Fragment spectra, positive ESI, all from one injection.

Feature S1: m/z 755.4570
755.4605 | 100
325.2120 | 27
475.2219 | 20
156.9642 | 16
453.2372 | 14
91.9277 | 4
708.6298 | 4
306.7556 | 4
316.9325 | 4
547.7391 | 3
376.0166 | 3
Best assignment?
No confident match or formula. tR 6.3 min.

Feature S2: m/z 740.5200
599.5042 | 100 = C39H67O4+
81.0701 | 30 = C6H9+
95.0857 | 24 = C7H11+
93.0701 | 9 = C7H9+
109.1013 | 8 = C8H13+
79.0546 | 7 = C6H7+
107.0859 | 6 = C8H11+
306.2789 | 5 = C20H36NO+
123.1165 | 5 = C9H15+
263.2385 | 4 = C18H31O+
137.1327 | 4
108.9205 | 4
196.2052 | 4
248.7958 | 4
Which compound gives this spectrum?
PE 36:4, C41H74NO8P, [M+H]+; phosphatidylethanolamine by its class-specific fragments. tR 6.3 min.

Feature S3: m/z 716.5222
575.5049 | 100 = C37H67O4+
95.0856 | 22 = C7H11+
81.0701 | 15 = C6H9+
109.1012 | 12 = C8H13+
91.9278 | 8
123.1170 | 4 = C9H15+
85.1011 | 4
83.0858 | 4
221.0801 | 3
337.2706 | 3
568.5529 | 3
468.5186 | 2
107.0857 | 2
320.8158 | 2
Best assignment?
PE 34:2, C39H74NO8P, [M+H]+; phosphatidylethanolamine by its class-specific fragments. tR 6.3 min.

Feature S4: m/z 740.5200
599.5042 | 100 = C39H67O4+
95.0855 | 25 = C7H11+
81.0702 | 23 = C6H9+
109.1012 | 7 = C8H13+
93.0700 | 6 = C7H9+
91.9276 | 5
135.1168 | 4 = C10H15+
133.1010 | 4
306.2793 | 3
76.1021 | 3
119.0867 | 3
79.0544 | 3
91.0552 | 3
229.8535 | 3
Identity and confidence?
Lipid: PE 36:4 (C41H74NO8P, [M+H]+). tR 6.4 min.

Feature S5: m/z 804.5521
146.9819 | 100 = C2H5NaO4P+
621.4865 | 67
86.0966 | 43 = C5H12N+
745.4785 | 33 = C41H71NaO8P+ (loss of C3H9N)
804.5510 | 31 = C44H80NNaO8P+ (precursor)
599.5048 | 14 = C39H67O4+
81.0701 | 13 = C6H9+
95.0856 | 12 = C7H11+
465.2373 | 5 = C23H39NaO6P+
109.1014 | 5 = C8H13+
93.0699 | 4 = C7H9+
79.0545 | 3
107.0857 | 3
133.1013 | 3
What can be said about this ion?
Ion formula C44H80NNaO8P+; adduct and structure open. Likely class: Glycerophospholipids. tR 6.4 min.

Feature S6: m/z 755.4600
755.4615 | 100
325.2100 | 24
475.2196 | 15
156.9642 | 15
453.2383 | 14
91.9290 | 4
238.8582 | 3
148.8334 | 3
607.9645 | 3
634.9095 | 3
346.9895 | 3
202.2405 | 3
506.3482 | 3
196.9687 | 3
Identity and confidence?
Not annotated. tR 6.4 min.

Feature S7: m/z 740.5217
599.5049 | 100 = C39H67O4+
81.0701 | 31 = C6H9+
95.0856 | 19 = C7H11+
109.1013 | 16 = C8H13+
83.0859 | 5 = C6H11+
93.0698 | 5 = C7H9+
337.2733 | 5 = C21H37O3+
433.7590 | 5
598.4424 | 5 = C30H65NO8P+
91.0545 | 4 = C7H7+
263.2394 | 4
606.1086 | 4
157.0973 | 4
79.0546 | 4
What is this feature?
[M+H]+ of PE 36:4, C41H74NO8P (rule-based lipid annotation). Sum composition; the individual chains are not resolved. tR 6.4 min.

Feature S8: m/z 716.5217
575.5041 | 100 = C37H67O4+
81.0702 | 18 = C6H9+
95.0857 | 18 = C7H11+
109.1015 | 10 = C8H13+
123.1169 | 4 = C9H15+
91.9276 | 4
83.0857 | 3
586.8480 | 3
85.1013 | 3
618.1796 | 3
79.0540 | 3
93.0700 | 3
415.9403 | 2
160.8570 | 2
Annotation?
PE 34:2, C39H74NO8P, [M+H]+; phosphatidylethanolamine by its class-specific fragments. tR 6.4 min.

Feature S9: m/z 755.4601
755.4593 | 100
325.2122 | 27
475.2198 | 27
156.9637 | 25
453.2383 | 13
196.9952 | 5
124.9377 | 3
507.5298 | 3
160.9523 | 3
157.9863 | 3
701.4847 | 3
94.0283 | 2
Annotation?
No annotation. tR 6.5 min.

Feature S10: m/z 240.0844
172.0970 | 100 = C8H14NO3+ (loss of CHNaO2)
87.0443 | 61 = C4H7O2+
158.0818 | 28 = C7H12NO3+ (loss of C2H3NaO2)
240.0854 | 14 = C9H15NNaO5+ (precursor)
103.0751 | 4 = C5H11O2+
78.9190 | 3
Best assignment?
C9H15NNaO5+; most likely C9H15NO5 as [M+Na]+. No structure assigned. Likely class: Carboxylic acids and derivatives. Another ion of the same compound would help confirm this. tR 6.5 min.

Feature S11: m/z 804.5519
146.9819 | 100 = C2H5NaO4P+
621.4861 | 72
86.0966 | 45 = C5H12N+
745.4790 | 36 = C41H71NaO8P+ (loss of C3H9N)
804.5516 | 34 = C44H80NNaO8P+ (precursor)
81.0701 | 13 = C6H9+
599.5042 | 12
95.0856 | 10 = C7H11+
93.0700 | 4
109.1015 | 4
465.2380 | 3
121.1015 | 3
107.0855 | 3
133.1012 | 2
What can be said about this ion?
Ion formula C44H80NNaO8P+; adduct and structure open. Likely class: Glycerophospholipids. tR 6.5 min.

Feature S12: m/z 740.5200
599.5044 | 100 = C39H67O4+
308.1487 | 33 = C16H22NO5+
81.0701 | 24 = C6H9+
95.0857 | 22 = C7H11+
309.1523 | 18 = C23H19N+•
109.1012 | 8 = C8H13+
93.0700 | 7 = C7H9+
91.9264 | 5
648.7669 | 5
216.1376 | 5 = C14H18NO+
133.1017 | 4 = C10H13+
79.0546 | 4
121.1008 | 4
88.0861 | 4
Annotation?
Fragments are those of a phosphatidylethanolamine. Mass fits PE 36:4, C41H74NO8P, as [M+H]+. tR 6.5 min.

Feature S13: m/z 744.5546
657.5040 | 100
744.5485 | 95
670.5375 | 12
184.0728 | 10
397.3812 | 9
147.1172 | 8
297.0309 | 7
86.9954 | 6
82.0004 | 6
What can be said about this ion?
No confident match or formula. tR 6.5 min.

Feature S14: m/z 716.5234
575.5044 | 100 = C37H67O4+
95.0857 | 23 = C7H11+
81.0703 | 17 = C6H9+
109.1013 | 11 = C8H13+
83.0861 | 5 = C6H11+
91.9268 | 4
93.0701 | 3
623.1378 | 3
85.1013 | 3
390.3065 | 3
249.9302 | 3
161.1332 | 2
91.0424 | 2
Best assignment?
Lipid: PE 34:2 (C39H74NO8P, [M+H]+). tR 6.6 min.

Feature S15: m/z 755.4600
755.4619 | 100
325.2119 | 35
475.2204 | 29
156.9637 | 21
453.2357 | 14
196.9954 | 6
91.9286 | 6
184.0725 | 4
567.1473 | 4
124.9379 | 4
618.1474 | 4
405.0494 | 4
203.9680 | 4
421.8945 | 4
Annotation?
Unknown. tR 6.6 min.

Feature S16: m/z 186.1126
101.0598 | 100 = C5H9O2+ (loss of C4H7NO)
186.1133 | 33 = C9H16NO3+ (precursor)
87.0443 | 23 = C4H7O2+ (loss of C5H9NO)
121.9664 | 10
126.0918 | 2
144.9821 | 2
86.0604 | 1
112.0757 | 1
100.0760 | 1
Identity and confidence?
Ion formula C9H16NO3+; adduct and structure open. tR 6.6 min.

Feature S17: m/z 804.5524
146.9819 | 100 = C2H5NaO4P+
621.4868 | 66
86.0966 | 42 = C5H12N+
745.4787 | 34 = C41H71NaO8P+ (loss of C3H9N)
804.5524 | 31 = C44H80NNaO8P+ (precursor)
599.5042 | 11
81.0701 | 11 = C6H9+
95.0857 | 11 = C7H11+
93.0700 | 4
109.1013 | 4
465.2368 | 3
121.1014 | 3
123.1169 | 3
97.1013 | 2
Best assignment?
Ion formula C44H80NNaO8P+; adduct and structure open. Likely class: Glycerophospholipids. tR 6.6 min.

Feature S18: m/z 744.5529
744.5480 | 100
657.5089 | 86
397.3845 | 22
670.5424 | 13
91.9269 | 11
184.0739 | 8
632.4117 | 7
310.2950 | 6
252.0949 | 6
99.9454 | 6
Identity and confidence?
Unassigned. tR 6.6 min.

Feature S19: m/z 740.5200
599.5048 | 100 = C39H67O4+
81.0702 | 33 = C6H9+
95.0857 | 32 = C7H11+
308.1501 | 27 = C16H22NO5+
93.0701 | 9 = C7H9+
309.1531 | 9
109.1012 | 7 = C8H13+
263.2363 | 6 = C18H31O+
447.3459 | 6 = C28H47O4+
83.0859 | 5 = C6H11+
384.8450 | 5
79.0543 | 5 = C6H7+
503.2152 | 4
119.0856 | 4 = C9H11+
Identity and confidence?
PE 36:4, C41H74NO8P, [M+H]+; phosphatidylethanolamine by its class-specific fragments. tR 6.6 min.

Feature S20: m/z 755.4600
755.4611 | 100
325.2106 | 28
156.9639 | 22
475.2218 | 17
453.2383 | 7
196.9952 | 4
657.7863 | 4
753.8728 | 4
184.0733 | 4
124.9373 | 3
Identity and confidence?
No annotation. tR 6.6 min.

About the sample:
Sample origin: Zea mays, Bacillus subtilis
MS platform: Q-Exactive
Study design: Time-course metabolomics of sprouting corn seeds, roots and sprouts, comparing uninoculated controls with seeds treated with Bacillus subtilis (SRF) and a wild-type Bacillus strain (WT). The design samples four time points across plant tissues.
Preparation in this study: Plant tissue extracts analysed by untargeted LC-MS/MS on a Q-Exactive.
Run details: material: root; time: time point T4
Project: Corn Time Laps II
